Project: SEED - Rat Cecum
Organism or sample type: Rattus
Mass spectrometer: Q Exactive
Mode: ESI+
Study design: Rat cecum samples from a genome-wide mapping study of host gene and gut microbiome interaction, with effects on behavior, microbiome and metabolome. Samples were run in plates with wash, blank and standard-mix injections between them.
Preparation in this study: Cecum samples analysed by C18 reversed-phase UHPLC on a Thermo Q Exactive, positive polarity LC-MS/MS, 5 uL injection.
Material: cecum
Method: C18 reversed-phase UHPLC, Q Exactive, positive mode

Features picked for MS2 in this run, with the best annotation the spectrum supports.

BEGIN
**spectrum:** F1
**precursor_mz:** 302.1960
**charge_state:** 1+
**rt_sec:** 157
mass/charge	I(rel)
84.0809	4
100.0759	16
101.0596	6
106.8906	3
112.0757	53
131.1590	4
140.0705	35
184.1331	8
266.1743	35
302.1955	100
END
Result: Ion C15H28NO5+, likely [M+H]+ of C15H27NO5; structure open. Confidence 0.92.
Peak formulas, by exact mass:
- 84.0809 = C5H10N+
- 100.0759 = C5H10NO+
- 101.0596 = C5H9O2+
- 112.0757 = C6H10NO+
- 140.0705 = C7H10NO2+
- 184.1331 = C10H18NO2+
- 266.1743 = C15H24NO3+
- 302.1955 = precursor

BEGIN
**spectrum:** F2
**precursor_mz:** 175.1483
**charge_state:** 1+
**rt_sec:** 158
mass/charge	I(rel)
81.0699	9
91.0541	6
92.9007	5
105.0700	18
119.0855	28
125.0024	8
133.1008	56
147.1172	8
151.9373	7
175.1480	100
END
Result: The ion is C13H19+. Confidence 1.00.
Structure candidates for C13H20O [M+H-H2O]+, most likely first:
- 2,5,5-trimethyl-1,3,6,7-tetrahydronaphthalen-2-ol, CC1(O)CC=C2C(=CCCC2(C)C)C1, p=0.12
- CC1=CC2=CC(O)CC(C)(C)C2CC1 (in silico), p=0.03
- none of these, p=0.85
Peak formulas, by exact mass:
- 81.0699 = C6H9+
- 91.0541 = C7H7+
- 105.0700 = C8H9+
- 119.0855 = C9H11+
- 133.1008 = C10H13+
- 147.1172 = C11H15+
- 175.1480 = precursor

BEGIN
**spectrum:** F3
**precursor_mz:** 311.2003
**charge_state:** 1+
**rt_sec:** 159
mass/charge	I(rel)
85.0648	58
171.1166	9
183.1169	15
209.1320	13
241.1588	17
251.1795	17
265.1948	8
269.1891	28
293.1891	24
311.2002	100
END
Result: The ion is C21H27O2+. Confidence 0.99.
Peak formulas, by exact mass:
- 85.0648 = C5H9O+
- 171.1166 = C13H15+
- 183.1169 = C14H15+
- 209.1320 = C16H17+
- 241.1588 = C17H21O+
- 251.1795 = C19H23+
- 265.1948 = C20H25+
- 269.1891 = C19H25O+
- 293.1891 = C21H25O+
- 311.2002 = precursor

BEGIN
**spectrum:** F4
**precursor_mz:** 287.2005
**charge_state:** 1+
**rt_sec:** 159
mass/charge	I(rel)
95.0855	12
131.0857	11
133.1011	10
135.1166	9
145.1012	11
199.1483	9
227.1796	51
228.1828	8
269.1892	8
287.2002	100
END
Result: The ion is C19H27O2+. Confidence 0.99.
Peak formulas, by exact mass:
- 95.0855 = C7H11+
- 131.0857 = C10H11+
- 133.1011 = C10H13+
- 135.1166 = C10H15+
- 145.1012 = C11H13+
- 199.1483 = C15H19+
- 227.1796 = C17H23+
- 269.1892 = C19H25O+
- 287.2002 = precursor

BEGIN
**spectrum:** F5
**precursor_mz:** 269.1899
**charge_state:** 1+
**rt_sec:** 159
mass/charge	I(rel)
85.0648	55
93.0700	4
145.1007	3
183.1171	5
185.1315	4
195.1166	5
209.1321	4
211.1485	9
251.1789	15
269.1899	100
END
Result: The ion is C19H25O+. Confidence 1.00.
Peak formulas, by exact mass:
- 85.0648 = C5H9O+
- 93.0700 = C7H9+
- 145.1007 = C11H13+
- 183.1171 = C14H15+
- 185.1315 = C14H17+
- 195.1166 = C15H15+
- 209.1321 = C16H17+
- 211.1485 = C16H19+
- 251.1789 = C19H23+
- 269.1899 = precursor

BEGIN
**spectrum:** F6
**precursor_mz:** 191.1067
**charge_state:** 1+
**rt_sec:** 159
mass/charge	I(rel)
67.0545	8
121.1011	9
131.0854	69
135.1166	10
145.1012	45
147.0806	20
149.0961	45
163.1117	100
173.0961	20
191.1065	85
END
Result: The ion is C12H15O2+. Confidence 1.00.
Peak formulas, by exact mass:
- 67.0545 = C5H7+
- 121.1011 = C9H13+
- 131.0854 = C10H11+
- 135.1166 = C10H15+
- 145.1012 = C11H13+
- 147.0806 = C10H11O+
- 149.0961 = C10H13O+
- 163.1117 = C11H15O+
- 173.0961 = C12H13O+
- 191.1065 = precursor

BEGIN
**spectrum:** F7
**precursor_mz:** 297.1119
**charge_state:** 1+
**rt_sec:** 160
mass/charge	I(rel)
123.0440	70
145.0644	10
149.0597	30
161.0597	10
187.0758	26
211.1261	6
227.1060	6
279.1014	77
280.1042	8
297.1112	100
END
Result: The ion is C18H17O4+. Confidence 1.00.
Peak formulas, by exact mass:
- 123.0440 = C7H7O2+
- 145.0644 = C10H9O+
- 149.0597 = C9H9O2+
- 161.0597 = C10H9O2+
- 187.0758 = C12H11O2+
- 227.1060 = C15H15O2+
- 279.1014 = C18H15O3+
- 297.1112 = precursor

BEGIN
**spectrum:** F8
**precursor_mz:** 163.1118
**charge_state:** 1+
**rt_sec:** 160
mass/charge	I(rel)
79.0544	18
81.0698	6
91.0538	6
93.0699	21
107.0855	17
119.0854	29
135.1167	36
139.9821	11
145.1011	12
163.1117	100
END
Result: The ion is C11H15O+. Confidence 1.00.
Peak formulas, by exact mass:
- 79.0544 = C6H7+
- 81.0698 = C6H9+
- 91.0538 = C7H7+
- 93.0699 = C7H9+
- 107.0855 = C8H11+
- 119.0854 = C9H11+
- 135.1167 = C10H15+
- 145.1011 = C11H13+
- 163.1117 = precursor

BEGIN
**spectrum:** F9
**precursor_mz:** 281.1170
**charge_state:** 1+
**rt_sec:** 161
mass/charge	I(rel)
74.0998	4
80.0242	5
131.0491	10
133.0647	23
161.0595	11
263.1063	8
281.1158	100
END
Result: The ion is C18H17O3+. Confidence 1.00.
Peak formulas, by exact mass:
- 131.0491 = C9H7O+
- 133.0647 = C9H9O+
- 161.0595 = C10H9O2+
- 263.1063 = C18H15O2+
- 281.1158 = precursor

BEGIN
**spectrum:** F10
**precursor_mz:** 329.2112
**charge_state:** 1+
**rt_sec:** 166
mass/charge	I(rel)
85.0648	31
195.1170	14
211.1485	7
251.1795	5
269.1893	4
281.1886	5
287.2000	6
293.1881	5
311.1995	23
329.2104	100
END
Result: The ion is C21H29O3+. Confidence 1.00.
Peak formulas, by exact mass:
- 85.0648 = C5H9O+
- 195.1170 = C15H15+
- 211.1485 = C16H19+
- 251.1795 = C19H23+
- 269.1893 = C19H25O+
- 287.2000 = C19H27O2+
- 311.1995 = C21H27O2+
- 329.2104 = precursor

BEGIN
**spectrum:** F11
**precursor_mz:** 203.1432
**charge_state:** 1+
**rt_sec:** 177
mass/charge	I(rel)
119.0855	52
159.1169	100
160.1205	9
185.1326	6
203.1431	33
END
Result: The ion is C14H19O+. May be an in-source fragment. Confidence 0.99.
Peak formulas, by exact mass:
- 119.0855 = C9H11+
- 159.1169 = C12H15+
- 185.1326 = C14H17+
- 203.1431 = precursor

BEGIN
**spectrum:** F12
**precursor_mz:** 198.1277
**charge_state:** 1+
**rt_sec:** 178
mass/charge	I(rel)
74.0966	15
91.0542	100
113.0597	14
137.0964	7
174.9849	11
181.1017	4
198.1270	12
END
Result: The ion is C14H16N+. Likely class: Benzene and substituted derivatives. Confidence 1.00.
Peak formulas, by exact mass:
- 91.0542 = C7H7+
- 181.1017 = C14H13+
- 198.1270 = precursor
